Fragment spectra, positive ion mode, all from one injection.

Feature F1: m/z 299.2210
TOP [50-100%]:
267.1955 [C16H27O3+ (loss of CH4O)], 249.1848 [C16H25O2+ (loss of CH6O2)]
HIGH [20-50%]:
137.0964 [C9H13O+ (loss of C8H18O3)], 133.0863, 89.0599, 87.0443 [C4H7O2+], 71.0861 [C5H11+]
MID [5-20%]:
283.1745, 282.2794, 151.1121 [C10H15O+ (loss of C7H16O3)], 107.0856 [C8H11+ (loss of C9H20O4)], 99.0803 [C6H11O+], 95.0854 [C7H11+], 57.0705 [C4H9+]
-> Likely formula C17H30O4 ([M+H]+, ion C17H31O4+). Eluted at 4.0 min.

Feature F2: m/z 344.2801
TOP [50-100%]:
133.0863, 89.0599
HIGH [20-50%]:
327.2009, 95.0856 [C7H11+], 93.0702 [C7H9+], 81.0701 [C6H9+]
MID [5-20%]:
139.1120 [C9H15O+], 135.1174 [C10H15+], 121.1010 [C9H13+], 109.1013 [C8H13+], 83.0858 [C6H11+], 71.0860 [C5H11+], 69.0701 [C5H9+], 67.0546 [C5H7+]
-> Likely formula C19H34O4 ([M+NH4]+, ion C19H38NO4+). Class: Fatty Acyls. Eluted at 4.0 min.

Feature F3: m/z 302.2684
TOP [50-100%]:
106.0863 [C4H12NO2+ (loss of C13H24O)], 88.0758 [C4H10NO+]
HIGH [20-50%]:
302.2688 [C17H36NO3+ (precursor)], 241.2171 [C15H29O2+ (loss of C2H7NO)]
MID [5-20%]:
119.0852, 113.0959, 109.1015 [C8H13+ (loss of C9H23NO3)], 95.0855 [C7H11+], 85.1012 [C6H13+], 84.9601, 81.0702 [C6H9+], 71.0859 [C5H11+], 70.0654 [C4H8N+], 57.0705 [C4H9+]
-> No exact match. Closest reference: Lauryl diethanolamide, CCCCCCCCCCCC(=O)N(CCO)CCO ([M+H]+ 288.2533), shifted by +14.0157 (+CH2). Likely C17H35NO3, observed as [M+H]+. Treat the relationship as a lead only. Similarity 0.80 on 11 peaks. Eluted at 4.0 min.

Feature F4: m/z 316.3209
TOP [50-100%]:
316.3210 [C19H42NO2+ (precursor)]
HIGH [20-50%]:
106.0864
MID [5-20%]:
88.0759, 71.0859 [C5H11+], 57.0704 [C4H9+]
LOW [0-5%]:
298.3106, 150.0633, 149.0599, 109.1013, 95.0856, 85.1012 [C6H13+], 81.0701, 80.9481, 70.0654
-> Ion formula C19H42NO2+; adduct and structure open. Class: Fatty Acyls. Eluted at 4.1 min.

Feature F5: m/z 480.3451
TOP [50-100%]:
104.1071 [C5H14NO+]
MID [5-20%]:
480.3455 [C24H51NO6P+ (precursor)], 184.0738 [C5H15NO4P+], 125.0000 [C2H6O4P+], 86.0966 [C5H12N+]
LOW [0-5%]:
105.1103, 60.0813 [C3H10N+]
-> Ion formula C24H51NO6P+; adduct and structure open. Class: Glycerophospholipids. Eluted at 4.1 min.

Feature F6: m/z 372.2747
TOP [50-100%]:
85.0285 [C4H5O2+]
HIGH [20-50%]:
315.1923, 277.1812 [C17H25O3+ (loss of C3H13NO2)], 133.0865, 89.0599, 73.0288 [C3H5O2+]
MID [5-20%]:
327.2021, 309.1739, 295.1917 [C17H27O4+ (loss of C3H11NO)], 137.0601 [C8H9O2+], 95.0860 [C7H11+], 81.0704 [C6H9+], 80.9483, 60.0815 [C3H10N+]
-> [M+H]+ of CAR 13:1;O, C20H37NO5 (rule-based lipid annotation). Eluted at 4.1 min.

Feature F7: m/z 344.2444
TOP [50-100%]:
277.1796 [C17H25O3+ (loss of CH9NO2)], 137.0599 [C8H9O2+]
HIGH [20-50%]:
295.1899 [C17H27O4+ (loss of CH7NO)]
MID [5-20%]:
327.2009, 309.2073 [C18H29O4+ (loss of H2O + NH3)], 278.1833, 249.1852 [C16H25O2+ (loss of C2H9NO3)], 231.1753 [C16H23O+ (loss of C2H11NO4)], 203.1793 [C15H23+ (loss of C3H11NO5)], 135.1171 [C10H15+], 133.0861, 111.0442 [C6H7O2+], 89.0598, 81.0702 [C6H9+]
-> Likely formula C18H30O5 ([M+NH4]+, ion C18H34NO5+). Eluted at 4.1 min.
Ranked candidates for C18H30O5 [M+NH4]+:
  11-(2-methoxy-3,4-dimethyl-5-oxofuran-2-yl)undecanoic acid, COC1(CCCCCCCCCCC(=O)O)OC(=O)C(C)=C1C, p=0.21
  COC(=O)CCCCCCCCCCC1(O)OC(=O)C(C)=C1C, p=0.05
  methyl 13-oxo-13-(2-oxooxolan-3-yl)tridecanoate, COC(=O)CCCCCCCCCCCC(=O)C1CCOC1=O, p=0.04
  something else, p=0.70

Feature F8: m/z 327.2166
TOP [50-100%]:
133.0861, 89.0598
HIGH [20-50%]:
277.1791 [C17H25O3+ (loss of CH6O2)], 137.0599 [C8H9O2+ (loss of C10H22O3)]
MID [5-20%]:
295.1920 [C17H27O4+ (loss of CH4O)], 283.1743, 177.1123, 111.0442 [C6H7O2+], 95.0855 [C7H11+], 87.0443 [C4H7O2+], 81.0700 [C6H9+], 80.9480, 73.0287 [C3H5O2+], 69.0703 [C5H9+]
-> Likely formula C18H30O5 ([M+H]+, ion C18H31O5+). Eluted at 4.1 min.
Ranked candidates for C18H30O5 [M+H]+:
  11-(2-methoxy-3,4-dimethyl-5-oxofuran-2-yl)undecanoic acid, COC1(CCCCCCCCCCC(=O)O)OC(=O)C(C)=C1C, p=0.08
  COC(=O)CCCCCCCCCCC1(O)OC(=O)C(C)=C1C, p=0.03
  something else, p=0.89

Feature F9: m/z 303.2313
TOP [50-100%]:
303.2319 [C20H31O2+ (precursor)]
HIGH [20-50%]:
133.1016 [C10H13+ (loss of C10H18O2)], 105.0701 [C8H9+ (loss of C12H22O2)], 95.0856 [C7H11+], 83.0858 [C6H11+], 81.0703 [C6H9+], 57.0705 [C4H9+]
MID [5-20%]:
161.1324 [C12H17+ (loss of C8H14O2)], 147.1165 [C11H15+ (loss of C9H16O2)], 91.0543 [C7H7+], 71.0860 [C5H11+], 69.0703 [C5H9+], 67.0546 [C5H7+], 55.0546 [C4H7+]
-> Ion formula C20H31O2+; adduct and structure open. Eluted at 4.1 min.

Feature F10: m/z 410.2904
TOP [50-100%]:
410.2915 [C23H40NO5+ (precursor)]
HIGH [20-50%]:
60.0449 [C2H6NO+]
MID [5-20%]:
392.2771, 350.2720, 332.2588 [C21H34NO2+ (loss of C2H6O3)], 210.1496 [C12H20NO2+], 168.1386 [C10H18NO+], 151.1122 [C10H15O+], 111.0805 [C7H11O+], 95.0857 [C7H11+], 93.0700 [C7H9+], 83.0859 [C6H11+], 71.0861 [C5H11+], 69.0704 [C5H9+]
-> Ion formula C23H40NO5+; adduct and structure open. Eluted at 4.2 min.

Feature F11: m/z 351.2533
TOP [50-100%]:
351.2522 [C21H35O4+ (precursor)], 301.2155, 121.1014 [C9H13+], 105.0701 [C8H9+], 99.0809 [C6H11O+], 95.0855 [C7H11+], 93.0699 [C7H9+], 81.0702 [C6H9+], 80.9480, 79.0545 [C6H7+], 71.0859 [C5H11+], 69.0703 [C5H9+], 67.0547 [C5H7+]
HIGH [20-50%]:
151.1118 [C10H15O+]
-> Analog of FA 18:3;O; mass difference +56.0262, +C3H4O. Likely C21H34O4, observed as [M+H]+. The scaffold is a hypothesis. Eluted at 4.3 min.

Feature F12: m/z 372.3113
TOP [50-100%]:
309.2413 [C19H33O3+ (loss of C2H9NO)], 133.0860, 89.0599, 73.0288 [C3H5O2+]
HIGH [20-50%]:
277.2168 [C18H29O2+ (loss of C3H13NO2)], 81.0704 [C6H9+], 80.9483
MID [5-20%]:
221.1158, 177.1127, 121.1015 [C9H13+], 109.1015 [C8H13+], 95.0858 [C7H11+], 93.0703 [C7H9+], 67.0548 [C5H7+]
-> Ion formula C21H42NO4+; adduct and structure open. Class: Fatty Acyls. Eluted at 4.3 min.
Ranked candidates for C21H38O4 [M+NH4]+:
  Rioprostil, CCCCC(C)(O)CC=CC1C(O)CC(=O)C1CCCCCCCO, p=0.30
  something else, p=0.70

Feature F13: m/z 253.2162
TOP [50-100%]:
235.2059 [C16H27O+ (loss of H2O)], 95.0856 [C7H11+ (loss of C9H18O2)], 81.0701 [C6H9+ (loss of C10H20O2)], 69.0703 [C5H9+ (loss of C11H20O2)]
HIGH [20-50%]:
253.2162 [C16H29O2+ (precursor)], 165.1277 [C11H17O+ (loss of C5H12O)], 109.1013 [C8H13+ (loss of C8H16O2)], 97.1012 [C7H13+ (loss of C9H16O2)], 95.0491 [C6H7O+ (loss of C10H22O)], 93.0701 [C7H9+ (loss of C9H20O2)], 83.0857 [C6H11+ (loss of C10H18O2)], 81.0337 [C5H5O+ (loss of C11H24O)], 67.0546 [C5H7+ (loss of C11H22O2)], 55.0547 [C4H7+ (loss of C12H22O2)]
-> Ion formula C16H29O2+; adduct and structure open. Eluted at 4.3 min.

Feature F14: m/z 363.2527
TOP [50-100%]:
345.2430 [C22H33O3+ (loss of H2O)]
HIGH [20-50%]:
363.2534 [C22H35O4+ (precursor)]
MID [5-20%]:
327.2324 [C22H31O2+ (loss of 2 H2O)], 247.1695 [C16H23O2+ (loss of C6H12O2)], 151.0755 [C9H11O2+], 81.0702 [C6H9+], 80.9482, 71.0861 [C5H11+], 69.0702 [C5H9+], 57.0705 [C4H9+]
LOW [0-5%]:
233.1538 [C15H21O2+ (loss of C7H14O2)], 149.0963 [C10H13O+], 149.0240 [C8H5O3+], 93.0699 [C7H9+]
-> Ion formula C22H35O4+; adduct and structure open. Eluted at 4.3 min.

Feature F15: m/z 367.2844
TOP [50-100%]:
349.2741 [C22H37O3+ (loss of H2O)]
HIGH [20-50%]:
331.2631 [C22H35O2+ (loss of 2 H2O)], 179.1434 [C12H19O+ (loss of C10H20O3)]
MID [5-20%]:
350.2768, 303.2681 [C21H35O+ (loss of CH2O2 + H2O)], 293.2116 [C18H29O3+ (loss of C4H10O)], 251.2010 [C16H27O2+ (loss of C6H12O2)], 133.1011 [C10H13+], 123.0804 [C8H11O+], 99.0806 [C6H11O+], 95.0857 [C7H11+], 81.0701 [C6H9+], 71.0859 [C5H11+], 69.0702 [C5H9+]
-> Likely formula C22H38O4 ([M+H]+, ion C22H39O4+). Eluted at 4.4 min.

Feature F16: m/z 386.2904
TOP [50-100%]:
179.1070 [C11H15O2+], 95.0856 [C7H11+], 93.0698 [C7H9+], 81.0701 [C6H9+], 81.0337 [C5H5O+]
HIGH [20-50%]:
151.1119 [C10H15O+], 135.1173 [C10H15+], 133.1017 [C10H13+], 121.1013 [C9H13+], 119.0856 [C9H11+], 95.0492 [C6H7O+], 79.0544 [C6H7+], 69.0700 [C5H9+], 67.0546 [C5H7+]
-> Likely formula C21H36O5 ([M+NH4]+, ion C21H40NO5+). Eluted at 4.4 min.

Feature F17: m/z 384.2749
TOP [50-100%]:
201.1274 [C14H17O+ (loss of C7H21NO4)], 99.0805 [C6H11O+], 95.0857 [C7H11+], 83.0857 [C6H11+], 80.9482, 71.0859 [C5H11+]
HIGH [20-50%]:
317.2110 [C20H29O3+ (loss of CH9NO2)], 133.1014 [C10H13+], 111.0807 [C7H11O+], 107.0492 [C7H7O+], 93.0700 [C7H9+], 91.0543 [C7H7+], 81.0700 [C6H9+], 81.0337 [C5H5O+]
-> Likely formula C21H34O5 ([M+NH4]+, ion C21H38NO5+). Eluted at 4.5 min.

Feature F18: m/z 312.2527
TOP [50-100%]:
312.2531 [C18H34NO3+ (precursor)], 270.2428 [C16H32NO2+ (loss of C2H2O)]
HIGH [20-50%]:
252.2321 [C16H30NO+ (loss of C2H4O2)], 60.0449 [C2H6NO+]
MID [5-20%]:
235.2059 [C16H27O+ (loss of C2H7NO2)], 217.1955 [C16H25+ (loss of C2H9NO3)], 114.1277 [C7H16N+ (loss of C11H18O3)], 109.1012 [C8H13+], 97.1015 [C7H13+], 95.0855 [C7H11+], 83.0857 [C6H11+], 81.0701 [C6H9+], 80.9482, 69.0703 [C5H9+]
-> Ion formula C18H34NO3+; adduct and structure open. Eluted at 4.5 min.

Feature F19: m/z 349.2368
TOP [50-100%]:
349.2359 [C21H33O4+ (precursor)]
HIGH [20-50%]:
219.1381 [C14H19O2+ (loss of C7H14O2)]
MID [5-20%]:
327.1856, 317.2095 [C20H29O3+ (loss of CH4O)], 299.2007 [C20H27O2+ (loss of CH6O2)], 205.1221 [C13H17O2+ (loss of C8H16O2)], 201.1273 [C14H17O+ (loss of C7H16O3)], 191.1066 [C12H15O2+ (loss of C9H18O2)], 99.0807 [C6H11O+], 95.0857 [C7H11+], 93.0700 [C7H9+], 83.0857 [C6H11+], 80.9482, 71.0859 [C5H11+]
-> Ion formula C21H33O4+; adduct and structure open. Eluted at 4.5 min.

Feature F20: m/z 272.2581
TOP [50-100%]:
272.2584 [C16H34NO2+ (precursor)]
HIGH [20-50%]:
254.2474 [C16H32NO+ (loss of H2O)], 244.2632 [C15H34NO+ (loss of CO)], 90.0550 [C3H8NO2+ (loss of C13H26)], 72.0446 [C3H6NO+], 62.0605 [C2H8NO+], 57.0704 [C4H9+]
MID [5-20%]:
230.1403, 95.0857 [C7H11+ (loss of C9H23NO2)], 71.0859 [C5H11+]
LOW [0-5%]:
231.1243, 109.1012 [C8H13+ (loss of C8H21NO2)], 85.1016 [C6H13+ (loss of C10H21NO2)], 81.0702 [C6H9+ (loss of C10H25NO2)]
-> Level 3: NAE 14:0 | C16H33NO2 | [M+H]+. Eluted at 4.6 min.

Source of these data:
Source given for the study: environmental samples
MS platform: Q Exactive
Preparation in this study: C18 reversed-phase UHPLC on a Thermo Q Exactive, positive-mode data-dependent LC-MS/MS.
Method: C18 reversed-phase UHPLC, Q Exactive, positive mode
Project: EMP 500 Metabolomics
Keywords: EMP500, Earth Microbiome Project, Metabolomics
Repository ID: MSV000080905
